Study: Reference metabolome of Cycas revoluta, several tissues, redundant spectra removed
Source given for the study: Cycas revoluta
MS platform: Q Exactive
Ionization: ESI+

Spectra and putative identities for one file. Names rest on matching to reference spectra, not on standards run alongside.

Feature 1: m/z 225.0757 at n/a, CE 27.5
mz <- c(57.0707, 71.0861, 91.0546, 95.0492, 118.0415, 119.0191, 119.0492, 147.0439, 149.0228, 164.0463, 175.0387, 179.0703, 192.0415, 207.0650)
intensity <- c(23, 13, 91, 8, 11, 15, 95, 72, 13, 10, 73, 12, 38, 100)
annotation <- c(NA, NA, "C7H7+ benzyl/tropylium", "C6H7O+", "C8H6O+•", NA, "C8H7O+", "C9H7O2+ coumaroyl acylium", "C8H5O3+", NA, "C10H7O3+", "C10H11O3+", "C10H8O4+•", "C11H11O4+")
Sinapic acid, C11H12O5, [M+H]+, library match (level 2). SMILES COc1cc(C=CC(=O)O)cc(OC)c1O

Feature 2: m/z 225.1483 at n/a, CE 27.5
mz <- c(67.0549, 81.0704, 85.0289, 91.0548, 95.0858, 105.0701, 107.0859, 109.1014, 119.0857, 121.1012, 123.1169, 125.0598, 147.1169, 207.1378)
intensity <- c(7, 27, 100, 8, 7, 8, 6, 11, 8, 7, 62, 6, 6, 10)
annotation <- c("C5H7+", "C6H9+", "C4H5O2+", "C7H7+", "C7H11+", "C8H9+", "C8H11+", "C8H13+", "C9H11+", "C9H13+", "C9H15+", "C7H9O2+", "C11H15+", "C13H19O2+")
The ion is C13H21O3+. Confidence 1.00.

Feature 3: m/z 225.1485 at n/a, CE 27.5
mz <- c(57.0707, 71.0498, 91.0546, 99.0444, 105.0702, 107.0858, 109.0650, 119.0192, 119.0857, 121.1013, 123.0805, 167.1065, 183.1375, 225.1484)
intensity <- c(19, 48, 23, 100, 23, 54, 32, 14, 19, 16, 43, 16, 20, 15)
annotation <- c("C4H9+", "C4H7O+", "C7H7+", "C5H7O2+", "C8H9+", "C8H11+", "C7H9O+", NA, "C9H11+", "C9H13+", "C8H11O+", "C10H15O2+", "C11H19O2+", "C13H21O3+ precursor")
The ion is C13H21O3+. Confidence 1.00.

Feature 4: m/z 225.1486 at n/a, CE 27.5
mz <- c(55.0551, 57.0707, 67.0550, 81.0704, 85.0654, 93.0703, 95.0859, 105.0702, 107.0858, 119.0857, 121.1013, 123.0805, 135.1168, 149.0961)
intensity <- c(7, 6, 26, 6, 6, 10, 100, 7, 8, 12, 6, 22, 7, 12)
annotation <- c("C4H7+", "C4H9+", "C5H7+", "C6H9+", "C5H9O+", "C7H9+", "C7H11+", "C8H9+", "C8H11+", "C9H11+", "C9H13+", "C8H11O+", "C10H15+", "C10H13O+")
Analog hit: Jasmonic acid | CCC=CCC1C(=O)CCC1CC(=O)O | [M+H]+ | delta +14.0157 | +CH2. (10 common, 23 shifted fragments) Likely C13H20O3, observed as [M+H]+. Most simply one more CH2 (methylated form or homolog), position undetermined. Treat the relationship as a lead only.

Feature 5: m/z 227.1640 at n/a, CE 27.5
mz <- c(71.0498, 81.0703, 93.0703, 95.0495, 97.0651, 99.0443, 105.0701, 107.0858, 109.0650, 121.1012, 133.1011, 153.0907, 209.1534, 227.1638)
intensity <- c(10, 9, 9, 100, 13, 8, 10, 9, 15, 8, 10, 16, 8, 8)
annotation <- c("C4H7O+", "C6H9+", "C7H9+", "C6H7O+", "C6H9O+", "C5H7O2+", "C8H9+", "C8H11+", "C7H9O+", "C9H13+", "C10H13+", "C9H13O2+", "C13H21O2+", "C13H23O3+ precursor")
Ion C13H23O3+, likely [M+H]+ of C13H22O3; structure open. Confidence 0.92.

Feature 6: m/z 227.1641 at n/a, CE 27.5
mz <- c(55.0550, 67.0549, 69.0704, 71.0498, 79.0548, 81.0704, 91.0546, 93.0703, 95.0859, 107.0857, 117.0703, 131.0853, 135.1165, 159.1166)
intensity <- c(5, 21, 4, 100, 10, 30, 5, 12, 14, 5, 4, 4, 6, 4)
annotation <- c("C4H7+", "C5H7+", "C5H9+", "C4H7O+", "C6H7+", "C6H9+", "C7H7+", "C7H9+", "C7H11+", "C8H11+", NA, NA, "C10H15+", "C12H15+")
The ion is C13H23O3+. Confidence 1.00.

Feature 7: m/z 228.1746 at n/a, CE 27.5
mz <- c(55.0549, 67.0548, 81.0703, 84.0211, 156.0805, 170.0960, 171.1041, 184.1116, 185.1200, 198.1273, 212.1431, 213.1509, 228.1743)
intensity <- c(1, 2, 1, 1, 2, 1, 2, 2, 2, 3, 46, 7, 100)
annotation <- c(NA, "C5H7+", NA, NA, "C11H10N+", NA, NA, "C13H14N+", NA, "C14H16N+", "C15H18N+", "C15H19N+•", "C16H22N+ precursor")
Ion C16H22N+, likely [M+H]+ of C16H21N; structure open. Confidence 0.95.

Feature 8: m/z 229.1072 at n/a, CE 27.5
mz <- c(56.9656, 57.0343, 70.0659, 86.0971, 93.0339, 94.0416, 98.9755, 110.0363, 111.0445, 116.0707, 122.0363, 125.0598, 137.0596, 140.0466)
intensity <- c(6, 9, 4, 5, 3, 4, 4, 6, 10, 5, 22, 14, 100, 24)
annotation <- c(NA, "C3H5O+", NA, NA, NA, NA, NA, NA, "C6H7O2+", NA, "C7H6O2+•", "C7H9O2+", "C8H9O2+", "C7H8O3+•")
Ion C11H17O5+, likely [M+H]+ of C11H16O5; structure open. Confidence 0.98.
Candidates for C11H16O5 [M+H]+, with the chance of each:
3-[4-(hydroxymethyl)-2-methoxyphenoxy]propane-1,2-diol, COc1cc(CO)ccc1OCC(O)CO, p=0.39
2-[4-(hydroxymethyl)-2-methoxyphenoxy]propane-1,3-diol, COc1cc(CO)ccc1OC(CO)CO, p=0.09
not listed, p=0.52

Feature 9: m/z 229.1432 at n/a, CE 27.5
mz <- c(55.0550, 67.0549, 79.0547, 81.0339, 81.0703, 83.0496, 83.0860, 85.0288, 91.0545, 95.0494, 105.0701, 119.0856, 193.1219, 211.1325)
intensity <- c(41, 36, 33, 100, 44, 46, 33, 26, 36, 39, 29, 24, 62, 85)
annotation <- c("C4H7+", "C5H7+", "C6H7+", "C5H5O+", "C6H9+", "C5H7O+", "C6H11+", "C4H5O2+", "C7H7+", "C6H7O+", "C8H9+", "C9H11+", "C12H17O2+", "C12H19O3+")
Ion C12H21O4+, likely [M+H]+ of C12H20O4; structure open. Confidence 0.97.
Candidates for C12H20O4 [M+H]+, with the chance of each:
9,12-Dioxo-dodecanoic acid, O=CCCC(=O)CCCCCCCC(=O)O, p=0.18
7-(3-hydroxy-6-oxabicyclo[3.1.0]hexan-2-yl)heptanoic acid, O=C(O)CCCCCCC1C(O)CC2OC21, p=0.04
not listed, p=0.78

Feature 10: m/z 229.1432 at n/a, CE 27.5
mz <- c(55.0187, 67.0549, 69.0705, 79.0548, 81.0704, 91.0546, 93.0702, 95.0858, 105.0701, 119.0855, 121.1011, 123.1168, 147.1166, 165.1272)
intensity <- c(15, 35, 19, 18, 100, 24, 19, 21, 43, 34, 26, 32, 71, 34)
annotation <- c("C3H3O+", "C5H7+", "C5H9+", "C6H7+", "C6H9+", "C7H7+", "C7H9+", "C7H11+", "C8H9+", "C9H11+", "C9H13+", "C9H15+", "C11H15+", "C11H17O+")
Lipid FA 12:2;O2 (C12H20O4, [M+H]+), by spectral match. The places of the oxygens and of any double bond are not determined.

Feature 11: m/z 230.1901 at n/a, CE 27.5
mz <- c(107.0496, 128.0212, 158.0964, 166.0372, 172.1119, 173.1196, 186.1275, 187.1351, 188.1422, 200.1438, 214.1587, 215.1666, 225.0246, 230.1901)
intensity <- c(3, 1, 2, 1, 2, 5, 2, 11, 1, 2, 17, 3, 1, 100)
annotation <- c(NA, NA, "C11H12N+", NA, "C12H14N+", "C12H15N+•", "C13H16N+", "C13H17N+•", NA, "C14H18N+", "C15H20N+", "C15H21N+•", NA, "C16H24N+ precursor")
The ion is C16H24N+. Confidence 1.00.

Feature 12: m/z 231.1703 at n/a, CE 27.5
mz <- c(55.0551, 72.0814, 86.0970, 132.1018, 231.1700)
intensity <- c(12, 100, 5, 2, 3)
annotation <- c("C4H7+", "C4H10N+", "C5H12N+", NA, "C11H23N2O3+ precursor")
Ion C11H23N2O3+, likely [M+H]+ of C11H22N2O3; structure open. Confidence 1.00.
Candidates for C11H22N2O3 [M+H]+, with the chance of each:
Valylleucine, CC(C)CC(NC(=O)C(N)C(C)C)C(=O)O, p=0.08
ValylIsoleucine, CCC(C)C(NC(=O)C(N)C(C)C)C(=O)O, p=0.05
not listed, p=0.87

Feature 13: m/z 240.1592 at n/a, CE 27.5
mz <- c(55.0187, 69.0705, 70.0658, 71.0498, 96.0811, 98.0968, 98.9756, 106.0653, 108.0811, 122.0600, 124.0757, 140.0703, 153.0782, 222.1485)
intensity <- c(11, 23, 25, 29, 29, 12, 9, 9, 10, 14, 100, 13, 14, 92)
annotation <- c("C3H3O+", "C5H9+", "C4H8N+", "C4H7O+", "C6H10N+", "C6H12N+", NA, "C7H8N+", "C7H10N+", "C7H8NO+", "C7H10NO+", "C7H10NO2+", "C8H11NO2+•", "C13H20NO2+")
Ion C13H22NO3+, likely [M+H]+ of C13H21NO3; structure open. Confidence 0.94.

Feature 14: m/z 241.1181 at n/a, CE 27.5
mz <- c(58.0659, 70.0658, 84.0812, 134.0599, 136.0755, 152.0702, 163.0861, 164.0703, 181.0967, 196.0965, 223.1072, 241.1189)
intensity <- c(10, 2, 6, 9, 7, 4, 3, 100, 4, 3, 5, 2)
annotation <- c("C3H8N+", NA, "C5H10N+", "C8H8NO+", "C8H10NO+", NA, NA, "C9H10NO2+", NA, NA, "C11H15N2O3+", "C11H17N2O4+ precursor")
The ion is C11H17N2O4+. Confidence 0.99.

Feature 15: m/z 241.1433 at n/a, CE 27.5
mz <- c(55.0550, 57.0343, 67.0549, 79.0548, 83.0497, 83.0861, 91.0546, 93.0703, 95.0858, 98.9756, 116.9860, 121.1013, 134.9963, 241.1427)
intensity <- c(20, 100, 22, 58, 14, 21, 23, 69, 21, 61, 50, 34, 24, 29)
annotation <- c("C4H7+", "C3H5O+", "C5H7+", "C6H7+", "C5H7O+", "C6H11+", "C7H7+", "C7H9+", "C7H11+", NA, NA, "C9H13+", NA, "C13H21O4+ precursor")
The ion is C13H21O4+. Confidence 0.99.

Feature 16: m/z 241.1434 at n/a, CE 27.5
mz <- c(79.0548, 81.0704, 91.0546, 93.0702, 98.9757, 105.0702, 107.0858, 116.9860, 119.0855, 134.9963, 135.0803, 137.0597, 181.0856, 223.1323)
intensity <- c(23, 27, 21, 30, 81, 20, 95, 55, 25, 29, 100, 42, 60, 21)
annotation <- c("C6H7+", "C6H9+", "C7H7+", "C7H9+", NA, "C8H9+", "C8H11+", NA, "C9H11+", NA, "C9H11O+", "C8H9O2+", "C10H13O3+", "C13H19O3+")
Ion C13H21O4+, likely [M+H]+ of C13H20O4; structure open. Confidence 0.92.

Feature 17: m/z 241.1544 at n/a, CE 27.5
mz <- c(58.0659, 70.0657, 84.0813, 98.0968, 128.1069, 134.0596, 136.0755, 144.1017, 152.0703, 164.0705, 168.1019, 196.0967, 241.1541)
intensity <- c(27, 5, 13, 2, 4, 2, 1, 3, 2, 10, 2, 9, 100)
annotation <- c("C3H8N+", "C4H8N+", "C5H10N+", "C6H12N+", "C7H14NO+", NA, "C8H10NO+", "C7H14NO2+", "C8H10NO2+", "C9H10NO2+", "C9H14NO2+", "C10H14NO3+", "C12H21N2O3+ precursor")
The ion is C12H21N2O3+. Confidence 1.00.
Candidates, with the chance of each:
N,N-dimethyl-prolyl-proline, C[N+]1(C)CCCC1C(=O)N1CCCC1C(=O)O as [M]+, p=0.30
CN(C)CCC=CC(=O)N1CCCC1C(=O)O as [M+H]+ (in silico), p=0.03
not listed, p=0.67

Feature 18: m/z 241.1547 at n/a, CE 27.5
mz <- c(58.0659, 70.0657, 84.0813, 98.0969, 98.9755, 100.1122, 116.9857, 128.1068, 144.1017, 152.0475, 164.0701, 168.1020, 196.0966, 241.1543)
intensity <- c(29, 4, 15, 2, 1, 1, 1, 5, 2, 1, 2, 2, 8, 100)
annotation <- c("C3H8N+", "C4H8N+", "C5H10N+", "C6H12N+", NA, NA, NA, "C7H14NO+", "C7H14NO2+", NA, "C9H10NO2+", "C9H14NO2+", "C10H14NO3+", "C12H21N2O3+ precursor")
The ion is C12H21N2O3+. Confidence 1.00.
Candidates, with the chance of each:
N,N-dimethyl-prolyl-proline, C[N+]1(C)CCCC1C(=O)N1CCCC1C(=O)O as [M]+, p=0.30
CN(C)CCC=CC(=O)N1CCCC1C(=O)O as [M+H]+ (in silico), p=0.03
not listed, p=0.67

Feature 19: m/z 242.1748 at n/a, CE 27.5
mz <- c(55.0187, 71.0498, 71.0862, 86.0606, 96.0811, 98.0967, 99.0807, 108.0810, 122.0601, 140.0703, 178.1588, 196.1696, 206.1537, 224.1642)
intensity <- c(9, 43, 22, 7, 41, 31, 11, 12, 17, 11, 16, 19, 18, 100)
annotation <- c("C3H3O+", "C4H7O+", "C5H11+", "C4H8NO+", "C6H10N+", "C6H12N+", "C6H11O+", "C7H10N+", "C7H8NO+", "C7H10NO2+", "C12H20N+", "C12H22NO+", "C13H20NO+", "C13H22NO2+")
Ion C13H24NO3+, likely [M+H]+ of C13H23NO3; structure open. Confidence 0.96.

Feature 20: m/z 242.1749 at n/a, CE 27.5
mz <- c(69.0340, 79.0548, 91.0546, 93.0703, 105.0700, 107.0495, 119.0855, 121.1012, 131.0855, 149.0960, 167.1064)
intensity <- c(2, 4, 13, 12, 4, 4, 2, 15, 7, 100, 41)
annotation <- c(NA, "C6H7+", "C7H7+", "C7H9+", "C8H9+", NA, NA, "C9H13+", "C10H11+", "C10H13O+", "C10H15O2+")
Ion C13H24NO3+, likely [M+NH4]+ of C13H20O3; structure open. Confidence 0.97.
Candidates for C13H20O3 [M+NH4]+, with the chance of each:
CC(=O)CC1CCC2OC3CCCC2(C3)O1, p=0.17
not listed, p=0.83

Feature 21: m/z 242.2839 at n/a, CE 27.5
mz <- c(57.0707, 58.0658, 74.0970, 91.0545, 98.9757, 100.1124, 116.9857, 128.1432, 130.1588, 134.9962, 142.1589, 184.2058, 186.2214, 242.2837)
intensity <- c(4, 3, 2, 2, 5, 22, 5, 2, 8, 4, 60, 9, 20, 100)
annotation <- c("C4H9+ (*CCCC)", "C3H8N+", NA, NA, NA, "C6H14N+", NA, "C8H18N+", "C8H20N+", NA, "C9H20N+", "C12H26N+", "C12H28N+", "C16H36N+ precursor")
[M]+ of C16H36N: Tetrabutylammonium, CCCC[N+](CCCC)(CCCC)CCCC. Confidence 0.94.
Candidates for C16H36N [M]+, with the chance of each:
Tetrabutylammonium, CCCC[N+](CCCC)(CCCC)CCCC, p=0.94
not listed, p=0.06

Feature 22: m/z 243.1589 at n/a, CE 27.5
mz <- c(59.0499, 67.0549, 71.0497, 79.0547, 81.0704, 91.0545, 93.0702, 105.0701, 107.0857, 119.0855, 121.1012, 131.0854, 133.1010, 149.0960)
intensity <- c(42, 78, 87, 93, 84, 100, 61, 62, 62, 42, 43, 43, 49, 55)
annotation <- c("C3H7O+", "C5H7+", "C4H7O+", "C6H7+", "C6H9+", "C7H7+", "C7H9+", "C8H9+", "C8H11+", "C9H11+", "C9H13+", "C10H11+", "C10H13+", "C10H13O+")
Ion C13H23O4+, likely [M+H]+ of C13H22O4; structure open. Confidence 0.79.

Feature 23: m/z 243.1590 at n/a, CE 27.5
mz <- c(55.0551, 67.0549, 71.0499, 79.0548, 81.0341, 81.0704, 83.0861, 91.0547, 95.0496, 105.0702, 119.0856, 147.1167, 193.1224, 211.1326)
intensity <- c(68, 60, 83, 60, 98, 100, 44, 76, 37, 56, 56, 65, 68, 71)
annotation <- c("C4H7+", "C5H7+", "C4H7O+", "C6H7+", "C5H5O+", "C6H9+", "C6H11+", "C7H7+", "C6H7O+", "C8H9+", "C9H11+", "C11H15+", "C12H17O2+", "C12H19O3+")
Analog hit: methyl (2E,6E,10R)-10,11-dihydroxy-3,7,11-trimethyldodeca-2,6-dienoate | COC(=O)C=C(C)CCC=C(C)CCC(O)C(C)(C)O | [M+H]+ | delta -42.0470 | -C3H6. (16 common, 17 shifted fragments) Likely C13H22O4, observed as [M+H]+. The scaffold is a hypothesis.

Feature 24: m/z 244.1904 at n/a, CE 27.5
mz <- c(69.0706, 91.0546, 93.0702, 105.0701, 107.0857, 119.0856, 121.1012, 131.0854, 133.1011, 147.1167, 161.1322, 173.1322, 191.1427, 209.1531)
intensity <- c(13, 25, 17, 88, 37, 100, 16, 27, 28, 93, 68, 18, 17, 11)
annotation <- c("C5H9+", "C7H7+", "C7H9+", "C8H9+", "C8H11+", "C9H11+", "C9H13+", "C10H11+", "C10H13+", "C11H15+", "C12H17+", "C13H17+", "C13H19O+", "C13H21O2+")
Ion C13H26NO3+, likely [M+NH4]+ of C13H22O3; structure open. Confidence 0.92.

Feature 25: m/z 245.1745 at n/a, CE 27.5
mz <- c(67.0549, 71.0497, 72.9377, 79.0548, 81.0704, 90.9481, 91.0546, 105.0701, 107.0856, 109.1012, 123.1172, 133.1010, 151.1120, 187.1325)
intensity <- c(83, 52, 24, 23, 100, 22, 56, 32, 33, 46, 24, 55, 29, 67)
annotation <- c("C5H7+", "C4H7O+", NA, "C6H7+", "C6H9+", NA, "C7H7+", "C8H9+", "C8H11+", "C8H13+", "C9H15+", "C10H13+", "C10H15O+", "C10H19O3+")
Ion C13H25O4+, likely [M+H]+ of C13H24O4; structure open. Confidence 0.94.

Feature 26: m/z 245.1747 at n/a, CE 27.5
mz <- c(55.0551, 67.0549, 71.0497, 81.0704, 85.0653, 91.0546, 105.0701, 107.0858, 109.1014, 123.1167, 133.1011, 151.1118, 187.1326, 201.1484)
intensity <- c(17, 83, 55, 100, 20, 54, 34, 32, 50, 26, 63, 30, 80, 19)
annotation <- c("C4H7+", "C5H7+", "C4H7O+", "C6H9+", "C5H9O+", "C7H7+", "C8H9+", "C8H11+", "C8H13+", "C9H15+", "C10H13+", "C10H15O+", "C10H19O3+", "C11H21O3+")
Ion C13H25O4+, likely [M+H]+ of C13H24O4; structure open. Confidence 0.94.

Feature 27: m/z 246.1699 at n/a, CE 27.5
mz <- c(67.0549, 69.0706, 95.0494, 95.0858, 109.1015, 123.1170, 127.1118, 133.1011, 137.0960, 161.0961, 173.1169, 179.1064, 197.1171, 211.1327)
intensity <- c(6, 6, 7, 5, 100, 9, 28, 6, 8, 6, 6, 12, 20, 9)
annotation <- c("C5H7+", "C5H9+", "C6H7O+", "C7H11+", "C8H13+", "C9H15+", "C8H15O+", "C10H13+", "C9H13O+", "C11H13O+", "C9H17O3+", "C11H15O2+", "C11H17O3+", "C12H19O3+")
The ion is C12H24NO4+. Likely class: Keto acids and derivatives. Confidence 1.00.

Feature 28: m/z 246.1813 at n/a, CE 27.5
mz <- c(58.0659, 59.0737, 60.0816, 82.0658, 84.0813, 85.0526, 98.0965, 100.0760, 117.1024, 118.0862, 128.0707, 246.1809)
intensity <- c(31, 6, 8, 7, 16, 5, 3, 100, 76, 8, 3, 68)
annotation <- c("C3H8N+", NA, "C3H10N+", "C5H8N+", "C5H10N+", NA, NA, "C5H10NO+", "C5H13N2O+", "C5H12NO2+", NA, "C11H24N3O3+ precursor")
The ion is C11H24N3O3+. Confidence 1.00.
Candidates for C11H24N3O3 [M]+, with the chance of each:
C[N+](C)(C)CC(=O)NCCCCC(N)C(=O)O, p=0.22
C[N+](C)(C)CC(=O)NC(CCCCN)C(=O)O (in silico), p=0.12
not listed, p=0.66

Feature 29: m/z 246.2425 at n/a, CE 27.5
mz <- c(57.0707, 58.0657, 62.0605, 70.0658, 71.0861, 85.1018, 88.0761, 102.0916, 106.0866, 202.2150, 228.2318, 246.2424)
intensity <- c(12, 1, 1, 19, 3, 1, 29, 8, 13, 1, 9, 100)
annotation <- c("C4H9+", NA, NA, NA, "C5H11+", "C6H13+", NA, NA, NA, NA, "C14H30NO+", "C14H32NO2+ precursor")
The ion is C14H32NO2+. Confidence 1.00.

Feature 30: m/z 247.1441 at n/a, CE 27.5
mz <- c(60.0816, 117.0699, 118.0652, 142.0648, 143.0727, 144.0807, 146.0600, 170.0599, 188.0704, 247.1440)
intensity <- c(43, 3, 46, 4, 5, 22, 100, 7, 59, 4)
annotation <- c("C3H10N+ protonated trimethylamine", "C9H9+", "C8H8N+ (*c1c[nH]c2ccccc12)", "C10H8N+", NA, "C10H10N+", "C9H8NO+", "C11H8NO+", "C11H10NO2+", "C14H19N2O2+ precursor")
C14H18N2O2, seen as [M+H]+. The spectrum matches Hypaphorine, C[N+](C)(C)C(Cc1c[nH]c2ccccc12)C(=O)[O-] (MSI level 2).

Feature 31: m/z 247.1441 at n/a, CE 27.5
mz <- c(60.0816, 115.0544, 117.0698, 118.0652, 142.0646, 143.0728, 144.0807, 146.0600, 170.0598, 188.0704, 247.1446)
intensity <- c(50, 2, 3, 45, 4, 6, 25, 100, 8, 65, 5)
annotation <- c("C3H10N+ protonated trimethylamine", "C9H7+", "C9H9+", "C8H8N+ (*c1c[nH]c2ccccc12)", "C10H8N+", NA, "C10H10N+", "C9H8NO+", "C11H8NO+", "C11H10NO2+", "C14H19N2O2+ precursor")
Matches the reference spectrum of Hypaphorine. Formula C14H18N2O2, ion [M+H]+, structure C[N+](C)(C)C(Cc1c[nH]c2ccccc12)C(=O)[O-].

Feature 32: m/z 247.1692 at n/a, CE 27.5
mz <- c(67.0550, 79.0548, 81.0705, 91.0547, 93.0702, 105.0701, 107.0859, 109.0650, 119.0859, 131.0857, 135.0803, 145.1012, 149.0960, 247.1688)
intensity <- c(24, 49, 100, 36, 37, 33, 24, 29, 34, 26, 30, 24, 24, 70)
annotation <- c("C5H7+", "C6H7+", "C6H9+", "C7H7+", "C7H9+", "C8H9+", "C8H11+", "C7H9O+", "C9H11+", "C10H11+", "C9H11O+", "C11H13+", "C10H13O+", "C16H23O2+ precursor")
The ion is C16H23O2+. Confidence 1.00.

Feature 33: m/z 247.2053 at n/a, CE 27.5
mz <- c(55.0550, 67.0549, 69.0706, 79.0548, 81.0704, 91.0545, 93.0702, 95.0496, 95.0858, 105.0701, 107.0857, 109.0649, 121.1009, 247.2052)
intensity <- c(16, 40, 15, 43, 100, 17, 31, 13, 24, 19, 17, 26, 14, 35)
annotation <- c("C4H7+", "C5H7+", "C5H9+", "C6H7+", "C6H9+", "C7H7+", "C7H9+", "C6H7O+", "C7H11+", "C8H9+", "C8H11+", "C7H9O+", "C9H13+", "C17H27O+ precursor")
The ion is C17H27O+. Confidence 1.00.
